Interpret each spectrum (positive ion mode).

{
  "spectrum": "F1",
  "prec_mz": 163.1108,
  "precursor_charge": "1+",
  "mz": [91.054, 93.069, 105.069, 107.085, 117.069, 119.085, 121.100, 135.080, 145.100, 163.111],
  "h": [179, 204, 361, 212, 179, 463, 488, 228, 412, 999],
  "annotation": ["C7H7+ (C4H8O lost)", "C7H9+ (C4H6O lost)", "C8H9+ (C3H6O lost)", "C8H11+ (C3H4O lost)", "C9H9+ (C2H6O lost)", "C9H11+ (C2H4O lost)", "C9H13+ (C2H2O lost)", "C9H11O+ (C2H4 lost)", "C11H13+ (H2O lost)", ""]
}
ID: The ion is C11H15O+. May be an in-source fragment. Estimated probability 1.00. Observed at 332 s.

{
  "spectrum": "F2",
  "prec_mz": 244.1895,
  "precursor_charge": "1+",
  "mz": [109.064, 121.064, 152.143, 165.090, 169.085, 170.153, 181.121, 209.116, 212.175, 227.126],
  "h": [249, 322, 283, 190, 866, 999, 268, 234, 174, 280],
  "annotation": ["C7H9O+", "C8H9O+", "C10H18N+ (C3H8O3 lost)", "", "", "C10H20NO+ (C3H6O2 lost)", "C11H17O2+ (C2H9NO lost)", "", "", ""]
}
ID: The ion is C13H26NO3+. Estimated probability 0.98. Observed at 333 s.

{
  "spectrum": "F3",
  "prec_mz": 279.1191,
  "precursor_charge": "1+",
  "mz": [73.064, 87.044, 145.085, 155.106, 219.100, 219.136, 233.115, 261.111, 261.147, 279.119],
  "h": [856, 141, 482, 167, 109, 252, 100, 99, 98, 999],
  "annotation": ["C4H9O+", "C4H7O2+", "C7H13O3+", "C9H15O2+", "C13H15O3+ (H5NaO2 lost)", "", "", "", "", "C13H20NaO5+ precursor"]
}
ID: The ion is C13H20NaO5+. This ion alone may not settle the call. Estimated probability 0.96. Observed at 334 s.

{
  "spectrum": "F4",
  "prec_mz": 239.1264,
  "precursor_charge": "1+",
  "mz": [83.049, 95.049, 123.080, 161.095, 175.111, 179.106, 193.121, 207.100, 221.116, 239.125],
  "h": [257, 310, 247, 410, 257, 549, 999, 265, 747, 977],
  "annotation": ["C5H7O+", "C6H7O+", "C8H11O+", "C11H13O+ (C2H6O3 lost)", "C12H15O+ (CH2O2 + H2O lost)", "C11H15O2+ (C2H4O2 lost)", "C12H17O2+ (CH2O2 lost)", "C12H15O3+ (CH4O lost)", "C13H17O3+ (H2O lost)", "C13H19O4+ precursor"]
}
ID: The ion is C13H19O4+. Estimated probability 1.00. Observed at 335 s.

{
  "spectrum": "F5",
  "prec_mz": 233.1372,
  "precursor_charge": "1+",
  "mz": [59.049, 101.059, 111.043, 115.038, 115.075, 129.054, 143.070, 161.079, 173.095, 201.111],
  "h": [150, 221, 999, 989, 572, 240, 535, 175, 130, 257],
  "annotation": ["C3H7O+", "C5H9O2+", "C6H7O2+", "C5H7O3+", "C6H11O2+", "C6H9O3+", "C7H11O3+ (C4H10O2 lost)", "C7H13O4+ (C4H8O lost)", "", "C10H17O4+ (CH4O lost)"]
}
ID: C11H21O5+; most likely C11H20O5 as [M+H]+. No structure assigned. Estimated probability 0.99. Observed at 336 s.

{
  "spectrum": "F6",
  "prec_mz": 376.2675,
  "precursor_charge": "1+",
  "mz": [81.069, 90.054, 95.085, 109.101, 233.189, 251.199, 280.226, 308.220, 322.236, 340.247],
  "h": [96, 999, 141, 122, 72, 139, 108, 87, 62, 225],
  "annotation": ["C6H9+", "C3H8NO2+", "C7H11+", "C8H13+", "C16H25O+", "C16H27O2+", "C17H30NO2+ (C2H8O4 lost)", "C18H30NO3+ (CH8O3 lost)", "C19H32NO3+ (3 H2O lost)", "C19H34NO4+ (2 H2O lost)"]
}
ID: C19H38NO6+; most likely C19H37NO6 as [M+H]+. No structure assigned. Class: Carboxylic acids and derivatives. Estimated probability 0.98. Observed at 336 s.

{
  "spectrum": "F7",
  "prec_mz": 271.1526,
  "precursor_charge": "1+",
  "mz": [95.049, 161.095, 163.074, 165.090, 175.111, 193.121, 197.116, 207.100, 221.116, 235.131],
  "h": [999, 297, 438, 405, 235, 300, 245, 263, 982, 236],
  "annotation": ["C6H7O+", "C11H13O+", "", "C10H13O2+", "C12H15O+ (C2H8O4 lost)", "C12H17O2+ (C2H6O3 lost)", "C11H17O3+ (C3H6O2 lost)", "C12H15O3+ (C2H8O2 lost)", "C13H17O3+ (CH6O2 lost)", "C14H19O3+ (2 H2O lost)"]
}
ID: The ion is C14H23O5+. Estimated probability 1.00. Observed at 336 s.

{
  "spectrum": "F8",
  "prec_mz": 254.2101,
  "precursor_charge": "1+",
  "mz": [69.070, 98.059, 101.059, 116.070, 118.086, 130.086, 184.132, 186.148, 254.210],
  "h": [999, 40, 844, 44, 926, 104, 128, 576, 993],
  "annotation": ["C5H9+", "C5H8NO+", "C5H9O2+", "C5H10NO2+", "C5H12NO2+", "C6H12NO2+", "C10H18NO2+ (C5H10 lost)", "C10H20NO2+ (C5H8 lost)", "C15H28NO2+ precursor"]
}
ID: The ion is C15H28NO2+. Estimated probability 1.00. Observed at 337 s.

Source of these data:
Source given for the study: environmental samples
Material: algae extract 45% in marine DOM
Extract: PPL solid-phase extraction
Method: laboratory 30
Data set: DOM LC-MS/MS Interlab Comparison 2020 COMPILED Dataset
